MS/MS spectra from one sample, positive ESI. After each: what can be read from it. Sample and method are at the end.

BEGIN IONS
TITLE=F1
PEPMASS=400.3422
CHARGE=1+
105.0724 8
107.0897 15
109.1028 24
111.0804 4
111.1168 11 C8H15+
113.0625 15
114.1462 9
119.0848 23 C9H11+
121.1023 35
122.1031 15
123.0882 22
125.0250 4
133.1011 37 C10H13+
133.1088 17
135.1182 7
136.1247 4
137.1002 30
137.1272 12
147.1232 8
149.1324 7 C11H17+
161.1336 15 C12H17+
175.1458 6
191.1788 5 C14H23+
197.1929 3
203.1849 7
237.2153 3
261.2570 9
263.2355 5
287.2718 11 C21H35+ (C2H11NO4 lost)
288.2832 5
305.2627 27
305.2849 100 C21H37O+ (C2H9NO3 lost)
306.2687 4
306.2895 20
323.2939 56 C21H39O2+ (C2H7NO2 lost)
324.3023 14
END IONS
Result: Ion C23H46NO4+, likely [M+NH4]+ of C23H42O4; structure open. Confidence 0.95. Eluted at 2.7 min. Collision energy 20.

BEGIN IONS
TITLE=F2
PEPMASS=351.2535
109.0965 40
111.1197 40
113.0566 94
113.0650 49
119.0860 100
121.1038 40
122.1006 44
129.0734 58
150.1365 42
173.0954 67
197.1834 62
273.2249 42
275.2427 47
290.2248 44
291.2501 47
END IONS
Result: No confident match or formula. Eluted at 2.0 min. Collision energy 20.

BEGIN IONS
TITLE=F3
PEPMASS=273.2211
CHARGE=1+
105.0689 16 C8H9+ (C11H20O lost)
107.0489 100 C7H7O+ (C12H22 lost)
107.0832 7
107.0881 19
108.0869 6
109.0641 30 C7H9O+ (C12H20 lost)
109.1027 10
115.0568 3
117.0715 12
118.0774 4
119.0871 13
121.0679 15
121.1021 8
127.0554 3
128.0549 2
129.0415 3
129.0712 4
131.0876 7
133.0539 2
133.1004 3
134.1069 3
135.1110 2
135.1200 8
141.0698 3
143.0861 4
145.0985 20
147.0789 4
147.1176 7 C11H15+ (C8H14O lost)
149.1302 2
156.0978 3
157.1011 6 C12H13+ (C7H16O lost)
159.1171 3
173.1148 3
176.1203 5
229.1913 3
230.7396 3
END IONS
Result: Composition C19H29O+; not identified further. Confidence 0.94. Eluted at 1.9 min. Collision energy 20.

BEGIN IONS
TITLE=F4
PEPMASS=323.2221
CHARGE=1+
105.0696 30 C8H9+
105.0746 18
107.0442 4
107.0514 7
107.0856 27 C8H11+
107.0913 12
109.1038 56
111.0449 10 C6H7O2+
113.0603 100 C6H9O2+
117.0775 5
119.0798 30
119.0894 29
121.1022 69
123.0820 4
123.1168 6 C9H15+
125.0979 6
131.0866 10 C10H11+ (C9H20O4 lost)
133.0993 25
133.1136 6
135.1146 28
136.1188 7
137.0963 6 C9H13O+ (C10H18O3 lost)
137.1371 4
146.1029 7
147.1177 41 C11H15+ (C8H16O4 lost)
149.1353 15
161.1230 6
161.1382 10
162.1407 6
165.1642 7 C12H21+ (C7H10O4 lost)
170.1090 5
203.1343 5
217.1956 7 C16H25+ (C3H6O4 lost)
248.2201 5
263.1944 7
281.2152 11
END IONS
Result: Composition C19H31O4+; not identified further. Confidence 0.90. Eluted at 1.6 min. Collision energy 20.

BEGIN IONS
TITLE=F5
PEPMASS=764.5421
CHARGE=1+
105.0781 1
121.1040 1
123.1194 2
135.1177 3
147.1234 2
149.1883 1
159.1230 1
184.0513 2
184.0768 11 C12H10NO+
239.2288 2
239.2386 1
245.2292 1
263.2310 2
313.2892 3
337.2810 2
339.2960 2
392.2773 1
564.6262 1
575.4010 2
575.4561 7
575.5006 100 C37H67O4+ (C3H12NO6P lost)
576.4173 3
576.5038 56
577.4706 3
577.5018 4 C33H69O7+ (C7H10NO3P lost)
577.5300 7 C34H74O4P+ (C6H5NO6 lost)
578.4438 2
587.7681 1
END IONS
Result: [M+NH4]+ of PG 34:2, C40H75O10P (rule-based lipid annotation). Eluted at 3.8 min. Collision energy 20.

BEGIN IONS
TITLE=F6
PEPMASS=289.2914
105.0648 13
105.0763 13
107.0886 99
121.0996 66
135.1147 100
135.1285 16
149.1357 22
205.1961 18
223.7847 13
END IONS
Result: Not annotated. Eluted at 2.9 min. Collision energy 20.

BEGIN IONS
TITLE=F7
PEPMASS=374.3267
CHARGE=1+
105.0703 2
107.0879 5
109.0971 3
109.1060 3
111.1160 2
113.1026 1
121.1044 4
135.1169 4
149.1372 1
150.1306 1
163.1480 1
219.2093 2
221.2206 1
250.0731 1
261.2598 1
279.2339 2
279.2690 100 C19H35O+ (C2H9NO3 lost)
280.2729 12
280.2856 7
281.2793 2
297.2500 3
297.2782 38 C19H37O2+ (C2H7NO2 lost)
297.9689 1
298.2757 5 C18H36NO2+ (C3H8O2 lost)
363.9048 2
END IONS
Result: Ion C21H44NO4+, likely [M+NH4]+ of C21H40O4; structure open. Confidence 0.97. Eluted at 2.6 min. Collision energy 20.

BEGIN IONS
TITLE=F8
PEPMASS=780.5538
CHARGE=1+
125.0041 2
184.0751 100 C12H10NO+
185.0714 1
185.0791 5
338.2762 2
780.5542 17 precursor
END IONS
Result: PC 36:5, C44H78NO8P, [M+H]+; phosphatidylcholine by its class-specific fragments. Eluted at 3.8 min. Collision energy 20.

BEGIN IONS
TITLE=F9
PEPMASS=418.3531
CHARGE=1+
101.0647 7
103.0406 6
104.0466 6
109.1011 100 C8H13+
110.1044 5
111.1164 46 C8H15+
111.1258 24
112.1216 7
117.0520 5
123.1050 7
123.1204 16
125.1334 18 C9H17+
126.0266 7
132.0955 11
137.1029 8
137.1301 22
151.1469 15
165.1713 5
179.1724 6
207.2201 19
213.8745 5
263.2576 5
263.2733 7
264.2871 6
265.2732 9
279.2680 18
280.2748 7
281.2674 13
281.2866 6
282.2784 23 C18H36NO+ (C5H12O4 lost)
323.2942 9 C21H39O2+ (C2H9NO3 lost)
342.3062 9
355.1662 6
END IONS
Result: Composition C23H48NO5+; not identified further. Another ion of the same compound would help confirm this. Confidence 0.92. Eluted at 2.8 min. Collision energy 20.

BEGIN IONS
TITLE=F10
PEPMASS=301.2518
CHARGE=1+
103.0532 10 C8H7+ (C13H26O lost)
105.0700 43 C8H9+ (C13H24O lost)
106.0740 8
107.0494 100 C7H7O+ (C14H26 lost)
107.0853 31 C8H11+ (C13H22O lost)
108.0542 10
109.0651 5 C7H9O+ (C14H24 lost)
109.1008 26 C8H13+ (C13H20O lost)
115.0528 7
117.0708 39 C9H9+ (C12H24O lost)
118.0758 5
119.0861 32 C9H11+ (C12H22O lost)
121.0652 31 C8H9O+ (C13H24 lost)
121.1005 26
123.0826 8
123.1155 6
128.0606 14
129.0690 19 C10H9+ (C11H24O lost)
131.0860 34 C10H11+ (C11H22O lost)
133.0650 6 C9H9O+ (C12H24 lost)
133.1019 12 C10H13+ (C11H20O lost)
134.1072 4
135.0789 16
135.1153 16
136.0849 4
143.0810 8
143.0891 6
145.1010 16 C11H13+ (C10H20O lost)
147.0820 4
147.1189 15
149.1357 4
157.1004 9 C12H13+ (C9H20O lost)
159.1216 12
161.1392 4
219.1970 4
301.2507 8 precursor
END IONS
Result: Composition C21H33O+; not identified further. Confidence 0.97. Eluted at 2.2 min. Collision energy 20.

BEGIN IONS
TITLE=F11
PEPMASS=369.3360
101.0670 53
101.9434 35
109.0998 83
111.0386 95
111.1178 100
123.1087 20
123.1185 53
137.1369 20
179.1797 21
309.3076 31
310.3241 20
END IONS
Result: Not annotated. Eluted at 3.1 min. Collision energy 20.

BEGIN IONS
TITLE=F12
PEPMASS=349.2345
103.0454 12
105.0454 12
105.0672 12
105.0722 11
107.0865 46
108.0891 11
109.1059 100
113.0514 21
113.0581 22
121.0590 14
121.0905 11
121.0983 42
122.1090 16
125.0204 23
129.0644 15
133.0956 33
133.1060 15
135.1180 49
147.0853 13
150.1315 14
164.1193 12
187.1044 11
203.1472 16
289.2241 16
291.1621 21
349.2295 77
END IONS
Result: Unknown. Eluted at 1.8 min. Collision energy 20.

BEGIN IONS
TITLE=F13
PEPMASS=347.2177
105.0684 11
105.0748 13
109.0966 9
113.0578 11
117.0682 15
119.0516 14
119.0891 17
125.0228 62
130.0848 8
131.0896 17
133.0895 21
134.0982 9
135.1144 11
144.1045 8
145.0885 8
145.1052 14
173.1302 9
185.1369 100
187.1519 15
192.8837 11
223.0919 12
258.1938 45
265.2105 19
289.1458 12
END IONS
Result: No annotation. Eluted at 1.6 min. Collision energy 20.

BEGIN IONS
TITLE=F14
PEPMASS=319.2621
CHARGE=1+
105.0720 11
107.0466 2
107.0862 14 C8H11+
109.1021 8 C8H13+
113.0603 100 C6H9O2+
114.0641 7
117.0724 4
119.0798 3
119.0869 7
121.0942 3
121.0995 9
121.1088 2
123.1155 2
129.0720 3
131.0860 8 C10H11+ (C11H24O2 lost)
133.1024 7
134.1046 2
135.1174 5
139.0713 3
140.0818 2
143.0815 3
145.0952 2
145.1035 5
146.1049 2
147.1117 2
147.1227 3
157.0986 2
159.1136 3
161.1319 4 C12H17+ (C9H18O2 lost)
173.1314 4
183.1388 2
185.1306 2
199.1477 2
201.1678 2
245.2272 2
258.2378 4
END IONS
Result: Composition C21H35O2+; not identified further. Another ion of the same compound would help confirm this. Confidence 0.94. Eluted at 2.2 min. Collision energy 20.

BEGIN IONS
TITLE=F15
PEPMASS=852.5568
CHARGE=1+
123.1159 1
137.1313 2
239.2414 2
263.2381 1
575.5025 100 C37H67O4+
576.5041 47
577.4883 4
577.5267 4
578.5078 1
END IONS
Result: phosphatidylinositol; PI 34:2; C43H79O13P; [M+NH4]+. Sum composition; the individual chains are not resolved. Eluted at 3.7 min. Collision energy 20.

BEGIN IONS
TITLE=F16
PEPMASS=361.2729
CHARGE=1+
105.0697 74 C8H9+
107.0503 84
107.0857 71 C8H11+
108.0549 15
109.0634 21
109.1022 36 C8H13+
117.0710 47 C9H9+
119.0832 33
119.0897 25
121.0658 53 C8H9O+
121.1023 100
129.0705 46 C10H9+
131.0870 71
133.0982 56
134.1061 13
135.0828 27
135.1143 53
135.1209 30
143.0854 22 C11H11+
145.1008 42 C11H13+
147.1197 44
150.1290 14
157.1043 18
159.1178 21 C12H15+
163.1124 14 C11H15O+ (C12H22O2 lost)
171.1177 40 C13H15+ (C10H22O3 lost)
172.1229 15
173.1327 23 C13H17+ (C10H20O3 lost)
185.1343 20
205.1640 16
215.1719 19
219.2035 12
219.2150 26
245.2258 27 C18H29+ (C5H8O3 lost)
283.2401 28 C21H31+ (C2H6O3 lost)
286.2529 20
END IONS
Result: Composition C23H37O3+; not identified further. Confidence 0.99. Eluted at 2.2 min. Collision energy 20.

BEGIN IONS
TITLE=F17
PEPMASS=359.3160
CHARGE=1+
103.0395 7 C4H7O3+
109.1023 100 C8H13+
109.1121 17
110.1048 7
111.1202 7
113.1016 47
119.0855 10 C9H11+
123.1167 52 C9H15+
124.1190 17
137.1353 9
149.0361 8
151.1499 8
169.1099 9
173.1003 8
181.7773 8
207.2009 12
280.2707 8
317.2430 13
END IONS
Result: Composition C21H43O4+; not identified further. Confidence 0.95. Eluted at 2.7 min. Collision energy 20.

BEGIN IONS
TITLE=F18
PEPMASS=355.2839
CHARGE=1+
105.0634 1
105.0699 2
107.0864 4 C8H11+
109.0656 3
109.1011 4
112.1211 2
113.0604 100 C6H9O2+
114.0622 9
119.0854 4 C9H11+
121.0973 3
133.1034 3
135.1154 1
147.1176 2
161.1355 1
277.2530 27 C19H33O+ (C2H6O3 lost)
278.2559 7
295.2638 7 C19H35O2+ (C2H4O2 lost)
295.2816 1
296.2705 1
END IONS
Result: Ion C21H39O4+, likely [M+H]+ of C21H38O4; structure open. Confidence 0.93. Eluted at 2.5 min. Collision energy 20.
Possible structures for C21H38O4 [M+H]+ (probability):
- Persenone B, CCCCCCCCCCCCCC=CC(=O)CC(O)COC(C)=O (0.38)
- [(2R,3R,4R)-2-methyl-5-oxo-4-tetradecyloxolan-3-yl] acetate, CCCCCCCCCCCCCCC1C(=O)OC(C)C1OC(C)=O (0.04)
- 7-(2-hydroxytetradecyl)-2,6-dioxabicyclo[3.3.1]nonan-3-one, CCCCCCCCCCCCC(O)CC1CC2CC(CC(=O)O2)O1 (0.03)
- other (0.55)

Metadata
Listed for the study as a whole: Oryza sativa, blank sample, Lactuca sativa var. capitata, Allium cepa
Acquired on: Waters Xevo G2 Q-Tof
Run details: organism: Persea americana; tissue: seed
Title: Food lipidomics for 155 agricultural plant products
